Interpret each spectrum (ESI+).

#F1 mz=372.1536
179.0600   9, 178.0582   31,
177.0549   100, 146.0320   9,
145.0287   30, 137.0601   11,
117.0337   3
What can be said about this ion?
Not annotated. Elutes at 3.9 min.

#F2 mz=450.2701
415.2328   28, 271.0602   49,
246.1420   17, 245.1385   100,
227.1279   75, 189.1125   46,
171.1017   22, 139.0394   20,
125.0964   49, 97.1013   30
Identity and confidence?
Best ion formula, uncertain: C21H40NO9+. Elutes at 4.0 min.
Peak assignments: 97.1013 C7H13+ | 125.0964 C8H13O+ | 139.0394 C7H7O3+ | 171.1017 C9H15O3+ | 189.1125 C9H17O4+ | 227.1279 C12H19O4+ | 245.1385 C12H21O5+ | 415.2328 C21H35O8+ loss of H2O + NH3

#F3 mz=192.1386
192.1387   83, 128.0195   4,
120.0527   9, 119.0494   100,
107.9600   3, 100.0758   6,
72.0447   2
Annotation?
Ion formula C12H18NO+; adduct and structure open. Elutes at 4.0 min.
Peak assignments: 100.0758 C5H10NO+ loss of C7H8 | 119.0494 C8H7O+ loss of C4H11N | 192.1387 precursor

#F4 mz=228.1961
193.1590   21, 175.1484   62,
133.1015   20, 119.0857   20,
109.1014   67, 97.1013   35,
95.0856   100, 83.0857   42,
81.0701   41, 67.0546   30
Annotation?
Ion formula C13H26NO2+; adduct and structure open. Elutes at 4.1 min.
Peak assignments: 67.0546 C5H7+ loss of C8H19NO2 | 81.0701 C6H9+ loss of C7H17NO2 | 83.0857 C6H11+ loss of C7H15NO2 | 95.0856 C7H11+ loss of C6H15NO2 | 97.1013 C7H13+ loss of C6H13NO2 | 109.1014 C8H13+ loss of C5H13NO2 | 119.0857 C9H11+ loss of C4H15NO2 | 133.1015 C10H13+ loss of C3H13NO2 | 175.1484 C13H19+ loss of 2 H2O + NH3 | 193.1590 C13H21O+ loss of H2O + NH3

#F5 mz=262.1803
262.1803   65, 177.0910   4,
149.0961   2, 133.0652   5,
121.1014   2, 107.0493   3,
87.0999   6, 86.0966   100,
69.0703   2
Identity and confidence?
C16H24NO2+; most likely C16H23NO2 as [M+H]+. No structure assigned. Elutes at 4.1 min.
Peak assignments: 86.0966 C5H12N+ loss of C11H12O2 | 133.0652 C9H9O+ loss of C7H15NO | 177.0910 C11H13O2+ loss of C5H11N | 262.1803 precursor
Candidates for C16H23NO2 [M+H]+, with the chance of each: O=C(CCCCc1ccc(O)cc1)N1CCCCC1 (in silico): 0.20 | none of these: 0.80

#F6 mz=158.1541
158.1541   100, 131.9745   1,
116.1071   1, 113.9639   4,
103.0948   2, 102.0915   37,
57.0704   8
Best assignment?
C9H20NO+; most likely C9H19NO as [M+H]+. No structure assigned. Elutes at 4.1 min.
Peak assignments: 57.0704 C4H9+ loss of C5H11NO | 102.0915 C5H12NO+ loss of C4H8 | 158.1541 precursor

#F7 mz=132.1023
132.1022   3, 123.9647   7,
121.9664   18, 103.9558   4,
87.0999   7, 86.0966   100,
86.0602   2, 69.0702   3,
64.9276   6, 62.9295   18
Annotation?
C6H14NO2+; most likely C6H13NO2 as [M+H]+. No structure assigned. Likely class: Carboxylic acids and derivatives. Elutes at 4.2 min.
Peak assignments: 86.0966 C5H12N+ loss of CH2O2 | 132.1022 precursor
Candidates for C6H13NO2 [M+H]+, with the chance of each: Leucine, CC(C)CC(N)C(=O)O: 0.34 | Isoleucine, CCC(C)C(N)C(=O)O: 0.13 | none of these: 0.53

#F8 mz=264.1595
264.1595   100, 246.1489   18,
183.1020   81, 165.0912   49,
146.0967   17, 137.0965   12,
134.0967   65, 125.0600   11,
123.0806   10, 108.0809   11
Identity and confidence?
Ion formula C15H22NO3+; adduct and structure open. Elutes at 4.2 min.
Peak assignments: 108.0809 C7H10N+ loss of C8H12O3 | 123.0806 C8H11O+ loss of C7H11NO2 | 125.0600 C7H9O2+ loss of C8H13NO | 134.0967 C9H12N+ loss of C6H10O3 | 137.0965 C9H13O+ loss of C6H9NO2 | 146.0967 C10H12N+ loss of C5H10O3 | 165.0912 C10H13O2+ loss of C5H9NO | 183.1020 C10H15O3+ loss of C5H7N | 246.1489 C15H20NO2+ loss of H2O | 264.1595 precursor

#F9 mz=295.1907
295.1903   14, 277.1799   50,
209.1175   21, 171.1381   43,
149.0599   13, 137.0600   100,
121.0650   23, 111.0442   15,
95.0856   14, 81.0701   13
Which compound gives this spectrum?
Ion formula C17H27O4+; adduct and structure open. Elutes at 4.4 min.
Peak assignments: 81.0701 C6H9+ | 95.0856 C7H11+ | 111.0442 C6H7O2+ loss of C11H20O2 | 121.0650 C8H9O+ loss of C9H18O3 | 137.0600 C8H9O2+ loss of C9H18O2 | 149.0599 C9H9O2+ loss of C8H18O2 | 171.1381 C10H19O2+ loss of C7H8O2 | 209.1175 C12H17O3+ loss of C5H10O | 277.1799 C17H25O3+ loss of H2O | 295.1903 precursor

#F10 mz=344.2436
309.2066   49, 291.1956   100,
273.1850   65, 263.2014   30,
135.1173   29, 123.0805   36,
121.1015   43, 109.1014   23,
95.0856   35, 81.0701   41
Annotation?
C18H34NO5+; most likely C18H30O5 as [M+NH4]+. No structure assigned. Elutes at 4.5 min.
Peak assignments: 81.0701 C6H9+ | 95.0856 C7H11+ | 109.1014 C8H13+ | 121.1015 C9H13+ | 123.0805 C8H11O+ | 135.1173 C10H15+ | 263.2014 C17H27O2+ loss of CH7NO3 | 273.1850 C18H25O2+ loss of H9NO3 | 291.1956 C18H27O3+ loss of 2 H2O + NH3 | 309.2066 C18H29O4+ loss of H2O + NH3

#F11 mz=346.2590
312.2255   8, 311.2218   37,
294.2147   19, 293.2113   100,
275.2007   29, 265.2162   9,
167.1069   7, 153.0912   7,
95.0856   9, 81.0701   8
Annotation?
C18H36NO5+; most likely C18H32O5 as [M+NH4]+. No structure assigned. Elutes at 4.5 min.
Peak assignments: 81.0701 C6H9+ | 95.0856 C7H11+ | 153.0912 C9H13O2+ loss of C9H23NO3 | 167.1069 C10H15O2+ loss of C8H21NO3 | 265.2162 C17H29O2+ loss of CH7NO3 | 275.2007 C18H27O2+ loss of H9NO3 | 293.2113 C18H29O3+ loss of 2 H2O + NH3 | 311.2218 C18H31O4+ loss of H2O + NH3

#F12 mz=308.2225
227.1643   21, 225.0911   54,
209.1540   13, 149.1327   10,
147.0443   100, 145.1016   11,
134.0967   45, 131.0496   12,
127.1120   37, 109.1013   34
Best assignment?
Ion formula C18H30NO3+; adduct and structure open. Elutes at 4.7 min.
Peak assignments: 109.1013 C8H13+ loss of C10H17NO3 | 127.1120 C8H15O+ loss of C10H15NO2 | 131.0496 C9H7O+ loss of C9H23NO2 | 145.1016 C11H13+ loss of C7H17NO3 | 147.0443 C9H7O2+ loss of C9H23NO | 149.1327 C11H17+ loss of C7H13NO3 | 209.1540 C13H21O2+ loss of C5H9NO | 227.1643 C13H23O3+ loss of C5H7N

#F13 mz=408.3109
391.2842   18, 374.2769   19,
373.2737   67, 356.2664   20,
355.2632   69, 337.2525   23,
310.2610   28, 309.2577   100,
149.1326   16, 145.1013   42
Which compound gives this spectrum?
[M+NH4]+ of C24H38O4. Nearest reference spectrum 12-Ketolithocholic acid, C(=O)(O)CCC(C)C1CCC2C3CCC4CC(O)CCC4(C)C3CC(=O)C12C; the fit is partial, so an isomer is as likely. Elutes at 4.7 min.
Peak assignments: 145.1013 C11H13+ | 149.1326 C11H17+ | 309.2577 C23H33+ loss of CH9NO4 | 337.2525 C24H33O+ loss of H9NO3 | 355.2632 C24H35O2+ loss of 2 H2O + NH3 | 373.2737 C24H37O3+ loss of H2O + NH3 | 391.2842 C24H39O4+ loss of NH3

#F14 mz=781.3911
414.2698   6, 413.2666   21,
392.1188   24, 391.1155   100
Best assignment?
Unassigned. Elutes at 4.7 min.

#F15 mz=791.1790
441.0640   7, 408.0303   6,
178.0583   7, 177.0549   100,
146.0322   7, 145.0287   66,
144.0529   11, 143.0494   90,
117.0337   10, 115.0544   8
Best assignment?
No annotation. Elutes at 4.7 min.

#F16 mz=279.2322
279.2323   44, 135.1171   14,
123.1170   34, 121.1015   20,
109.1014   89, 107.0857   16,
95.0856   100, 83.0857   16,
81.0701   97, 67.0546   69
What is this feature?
Ion formula C18H31O2+; adduct and structure open. Likely class: Fatty Acyls. Elutes at 4.7 min.
Peak assignments: 67.0546 C5H7+ | 81.0701 C6H9+ loss of C12H22O2 | 83.0857 C6H11+ loss of C12H20O2 | 95.0856 C7H11+ loss of C11H20O2 | 107.0857 C8H11+ loss of C10H20O2 | 109.1014 C8H13+ loss of C10H18O2 | 121.1015 C9H13+ loss of C9H18O2 | 123.1170 C9H15+ loss of C9H16O2 | 135.1171 C10H15+ loss of C8H16O2 | 279.2323 precursor

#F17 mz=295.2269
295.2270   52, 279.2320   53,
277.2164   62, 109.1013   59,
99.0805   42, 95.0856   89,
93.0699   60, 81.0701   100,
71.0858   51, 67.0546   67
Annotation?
Ion formula C18H31O3+; adduct and structure open. Elutes at 4.8 min.
Peak assignments: 67.0546 C5H7+ | 71.0858 C5H11+ | 81.0701 C6H9+ | 93.0699 C7H9+ | 95.0856 C7H11+ | 99.0805 C6H11O+ loss of C12H20O2 | 109.1013 C8H13+ loss of C10H18O3 | 277.2164 C18H29O2+ loss of H2O | 295.2270 precursor

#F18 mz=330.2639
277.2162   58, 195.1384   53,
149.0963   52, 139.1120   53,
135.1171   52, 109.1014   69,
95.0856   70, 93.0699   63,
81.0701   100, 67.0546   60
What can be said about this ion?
C18H36NO4+; most likely C18H32O4 as [M+NH4]+. No structure assigned. Elutes at 4.8 min.
Peak assignments: 67.0546 C5H7+ | 81.0701 C6H9+ | 93.0699 C7H9+ | 95.0856 C7H11+ | 109.1014 C8H13+ | 135.1171 C10H15+ loss of C8H21NO4 | 139.1120 C9H15O+ loss of C9H21NO3 | 149.0963 C10H13O+ loss of C8H23NO3 | 277.2162 C18H29O2+ loss of 2 H2O + NH3

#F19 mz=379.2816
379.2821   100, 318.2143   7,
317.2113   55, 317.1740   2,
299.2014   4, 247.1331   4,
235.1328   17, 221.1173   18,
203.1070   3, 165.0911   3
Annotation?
No annotation. Elutes at 4.9 min.

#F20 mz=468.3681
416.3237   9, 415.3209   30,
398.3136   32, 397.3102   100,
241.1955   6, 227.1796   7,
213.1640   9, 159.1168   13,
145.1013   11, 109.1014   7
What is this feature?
Putatively trihydroxycholestanoic acid (C27H46O5, [M+NH4]+): CC(CCCC(C)C1CCC2C3C(O)CC4CC(O)CCC4(C)C3CC(O)C12C)C(=O)O A positional isomer or stereoisomer could give the same spectrum. Elutes at 5.0 min.
Peak assignments: 109.1014 C8H13+ | 145.1013 C11H13+ | 159.1168 C12H15+ | 213.1640 C16H21+ | 227.1796 C17H23+ | 241.1955 C18H25+ | 397.3102 C27H41O2+ loss of H9NO3 | 415.3209 C27H43O3+ loss of 2 H2O + NH3

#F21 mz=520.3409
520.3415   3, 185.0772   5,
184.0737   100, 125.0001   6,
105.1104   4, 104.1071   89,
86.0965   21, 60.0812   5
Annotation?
Fragments are those of a lysophosphatidylcholine. Mass fits LPC 18:2, C26H50NO7P, as [M+H]+. Elutes at 5.2 min.
Peak assignments: 60.0812 C3H10N+ | 86.0965 C5H12N+ | 104.1071 C5H14NO+ | 125.0001 C2H6O4P+ | 184.0737 C5H15NO4P+ | 520.3415 precursor

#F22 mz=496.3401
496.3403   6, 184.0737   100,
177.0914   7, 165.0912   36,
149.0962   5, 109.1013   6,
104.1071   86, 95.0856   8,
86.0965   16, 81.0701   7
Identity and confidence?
lysophosphatidylcholine; LPC 16:0; C24H50NO7P; [M+H]+. Branching and the place of the chain on the backbone are not determined. Elutes at 5.4 min.
Peak assignments: 81.0701 C6H9+ | 86.0965 C5H12N+ | 95.0856 C7H11+ | 104.1071 C5H14NO+ | 109.1013 C8H13+ | 149.0962 C10H13O+ | 165.0912 C10H13O2+ | 177.0914 C11H13O2+ | 184.0737 C5H15NO4P+ | 496.3403 precursor

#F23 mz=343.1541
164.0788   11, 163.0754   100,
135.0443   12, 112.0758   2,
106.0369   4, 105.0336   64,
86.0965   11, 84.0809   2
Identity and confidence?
Unknown. Elutes at 5.7 min.

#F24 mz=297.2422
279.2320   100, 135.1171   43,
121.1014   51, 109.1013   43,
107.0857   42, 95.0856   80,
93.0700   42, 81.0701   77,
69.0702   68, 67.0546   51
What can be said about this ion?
Ion formula C18H33O3+; adduct and structure open. Likely class: Fatty Acyls. Elutes at 5.9 min.
Peak assignments: 67.0546 C5H7+ | 69.0702 C5H9+ | 81.0701 C6H9+ | 93.0700 C7H9+ | 95.0856 C7H11+ | 107.0857 C8H11+ loss of C10H22O3 | 109.1013 C8H13+ loss of C10H20O3 | 121.1014 C9H13+ loss of C9H20O3 | 135.1171 C10H15+ loss of C8H18O3 | 279.2320 C18H31O2+ loss of H2O

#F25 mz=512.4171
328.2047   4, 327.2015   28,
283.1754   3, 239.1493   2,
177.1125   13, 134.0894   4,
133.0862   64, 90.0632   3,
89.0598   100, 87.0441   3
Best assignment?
C26H58NO8+; most likely C26H54O8 as [M+NH4]+. No structure assigned. Elutes at 5.9 min.
Peak assignments: 89.0598 C4H9O2+ | 133.0862 C6H13O3+ | 177.1125 C8H17O4+ | 327.2015 C14H31O8+ loss of C12H27N
Candidates for C26H54O8 [M+NH4]+, with the chance of each: Dodecylheptaglycol, CCCCCCCCCCCCOCCOCCOCCOCCOCCOCCOCCO: 0.30 | CCCCCCCCCCC(C)OCCOCCOCCOCCOCCOCCOCCO (in silico): 0.05 | none of these: 0.65

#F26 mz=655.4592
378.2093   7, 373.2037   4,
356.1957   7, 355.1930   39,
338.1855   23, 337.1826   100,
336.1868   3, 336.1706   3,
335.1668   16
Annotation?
No annotation. Elutes at 6.0 min.

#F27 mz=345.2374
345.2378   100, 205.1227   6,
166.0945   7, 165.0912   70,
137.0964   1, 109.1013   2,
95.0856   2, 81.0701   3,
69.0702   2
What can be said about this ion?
No annotation. Elutes at 6.0 min.

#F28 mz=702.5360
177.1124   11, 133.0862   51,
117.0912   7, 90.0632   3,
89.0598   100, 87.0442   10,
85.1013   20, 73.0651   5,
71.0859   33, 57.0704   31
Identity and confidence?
C35H76NO12+; most likely C35H72O12 as [M+NH4]+. No structure assigned. Elutes at 6.1 min.
Peak assignments: 57.0704 C4H9+ | 71.0859 C5H11+ | 73.0651 C4H9O+ | 85.1013 C6H13+ | 87.0442 C4H7O2+ | 89.0598 C4H9O2+ | 117.0912 C6H13O2+ | 133.0862 C6H13O3+ | 177.1124 C8H17O4+
Candidates for C35H72O12 [M+NH4]+, with the chance of each: CCCCCCCCCCCCCOCCOCCOCCOCCOCCOCCOCCOCCOCCOCCOCCO: 0.30 | CC(C)CCCCCCCCCCOCCOCCOCCOCCOCCOCCOCCOCCOCCOCCOCCO: 0.08 | none of these: 0.62

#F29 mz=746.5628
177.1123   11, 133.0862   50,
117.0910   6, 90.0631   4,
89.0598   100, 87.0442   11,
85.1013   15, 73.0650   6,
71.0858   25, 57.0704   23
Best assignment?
C37H80NO13+; most likely C37H76O13 as [M+NH4]+. No structure assigned. Elutes at 6.1 min.
Peak assignments: 57.0704 C4H9+ | 71.0858 C5H11+ | 73.0650 C4H9O+ | 85.1013 C6H13+ | 87.0442 C4H7O2+ | 89.0598 C4H9O2+ | 117.0910 C6H13O2+ | 133.0862 C6H13O3+ | 177.1123 C8H17O4+
Candidates for C37H76O13 [M+NH4]+, with the chance of each: CCCCCCCCCCCCCOCCOCCOCCOCCOCCOCCOCCOCCOCCOCCOCCOCCO: 0.30 | CC(C)CCCCCCCCCCOCCOCCOCCOCCOCCOCCOCCOCCOCCOCCOCCOCCO: 0.06 | none of these: 0.64

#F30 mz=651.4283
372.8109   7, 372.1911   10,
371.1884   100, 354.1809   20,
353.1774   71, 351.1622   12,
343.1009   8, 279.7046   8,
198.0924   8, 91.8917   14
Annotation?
No annotation. Elutes at 6.1 min.

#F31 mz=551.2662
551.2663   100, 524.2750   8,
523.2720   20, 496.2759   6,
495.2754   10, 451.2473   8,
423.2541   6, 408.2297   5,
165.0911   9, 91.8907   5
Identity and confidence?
Unassigned. Elutes at 6.2 min.

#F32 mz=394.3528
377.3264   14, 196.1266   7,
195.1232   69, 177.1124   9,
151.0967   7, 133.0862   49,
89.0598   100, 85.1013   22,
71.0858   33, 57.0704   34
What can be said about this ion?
C21H48NO5+; most likely C21H44O5 as [M+NH4]+. No structure assigned. Elutes at 6.3 min.
Peak assignments: 57.0704 C4H9+ | 71.0858 C5H11+ | 85.1013 C6H13+ | 151.0967 C6H15O4+ | 195.1232 C8H19O5+ loss of C13H29N | 377.3264 C21H45O5+ loss of NH3
Candidates for C21H44O5 [M+NH4]+, with the chance of each: 2-[2-[2-(2-tridecoxyethoxy)ethoxy]ethoxy]ethanol, CCCCCCCCCCCCCOCCOCCOCCOCCO: 0.30 | 2-[2-[2-[2-(11-methyldodecoxy)ethoxy]ethoxy]ethoxy]ethanol, CC(C)CCCCCCCCCCOCCOCCOCCOCCO: 0.05 | none of these: 0.65

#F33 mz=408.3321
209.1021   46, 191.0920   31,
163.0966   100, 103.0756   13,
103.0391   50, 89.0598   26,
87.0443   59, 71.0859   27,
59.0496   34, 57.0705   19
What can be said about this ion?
C21H46NO6+; most likely C21H42O6 as [M+NH4]+. No structure assigned. Likely class: Carboxylic acids and derivatives. Elutes at 6.3 min.
Peak assignments: 57.0705 C4H9+ | 59.0496 C3H7O+ | 71.0859 C5H11+ | 87.0443 C4H7O2+ | 103.0391 C4H7O3+ | 103.0756 C5H11O2+ | 163.0966 C7H15O4+ | 191.0920 C8H15O5+ | 209.1021 C8H17O6+ loss of C13H29N
Candidates for C21H42O6 [M+NH4]+, with the chance of each: 2-[2-[2-(2-tridecoxyethoxy)ethoxy]ethoxy]acetic acid, CCCCCCCCCCCCCOCCOCCOCCOCC(=O)O: 0.30 | none of these: 0.70

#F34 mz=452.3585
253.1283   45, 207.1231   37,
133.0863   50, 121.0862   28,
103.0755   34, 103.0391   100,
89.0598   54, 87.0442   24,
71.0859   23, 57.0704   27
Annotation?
C23H50NO7+; most likely C23H46O7 as [M+NH4]+. No structure assigned. Likely class: Carboxylic acids and derivatives. Elutes at 6.3 min.
Peak assignments: 57.0704 C4H9+ | 71.0859 C5H11+ | 87.0442 C4H7O2+ | 89.0598 C4H9O2+ | 103.0391 C4H7O3+ | 103.0755 C5H11O2+ | 121.0862 C5H13O3+ | 133.0863 C6H13O3+ | 207.1231 C9H19O5+ | 253.1283 C10H21O7+ loss of C13H29N
Candidates for C23H46O7 [M+NH4]+, with the chance of each: CCCCCCCCCCCCCOCCOCCOCCOCCOCC(=O)O: 0.30 | CCCCCCCCCCCCCOC(=O)COCCOCCOCCOCCO: 0.18 | none of these: 0.52

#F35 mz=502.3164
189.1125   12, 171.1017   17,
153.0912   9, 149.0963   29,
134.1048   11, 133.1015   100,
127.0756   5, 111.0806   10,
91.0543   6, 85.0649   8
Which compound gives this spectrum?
Level 3: C29H40O6 | [M+NH4]+ | CCCc1ccc(C2OC(C(O)CO)C3OC(c4ccc(CCC)cc4)OC(CCC)C3O2)cc1 or isomer. Elutes at 6.3 min.
Peak assignments: 85.0649 C5H9O+ | 91.0543 C7H7+ | 133.1015 C10H13+ | 149.0963 C10H13O+ | 153.0912 C9H13O2+ | 171.1017 C9H15O3+ | 189.1125 C9H17O4+

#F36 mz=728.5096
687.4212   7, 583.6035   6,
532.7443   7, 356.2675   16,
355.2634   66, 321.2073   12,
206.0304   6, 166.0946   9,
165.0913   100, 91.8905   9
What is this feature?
No annotation. Elutes at 6.5 min.

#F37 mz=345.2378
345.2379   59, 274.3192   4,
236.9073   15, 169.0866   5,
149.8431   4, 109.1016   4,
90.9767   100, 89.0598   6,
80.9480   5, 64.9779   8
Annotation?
Unassigned. Elutes at 6.6 min.

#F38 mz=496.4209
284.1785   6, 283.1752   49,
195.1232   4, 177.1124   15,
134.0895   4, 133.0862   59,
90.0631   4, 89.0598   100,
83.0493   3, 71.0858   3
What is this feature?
C26H58NO7+; most likely C26H54O7 as [M+NH4]+. No structure assigned. Elutes at 6.6 min.
Peak assignments: 195.1232 C8H19O5+ | 283.1752 C12H27O7+
Candidates for C26H54O7 [M+NH4]+, with the chance of each: 3,6,9,12,15,18-Hexaoxadotriacontan-1-ol, CCCCCCCCCCCCCCOCCOCCOCCOCCOCCOCCO: 0.30 | CCCCCCCCCCCCC(C)OCCOCCOCCOCCOCCOCCO (in silico): 0.07 | none of these: 0.63

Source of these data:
Organism or sample type: Homo sapiens
Mass spectrometer: Q Exactive
Study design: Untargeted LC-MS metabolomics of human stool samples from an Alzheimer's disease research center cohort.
Sample metadata: material: stool
Dataset: U19 Stanford ADRC Samples
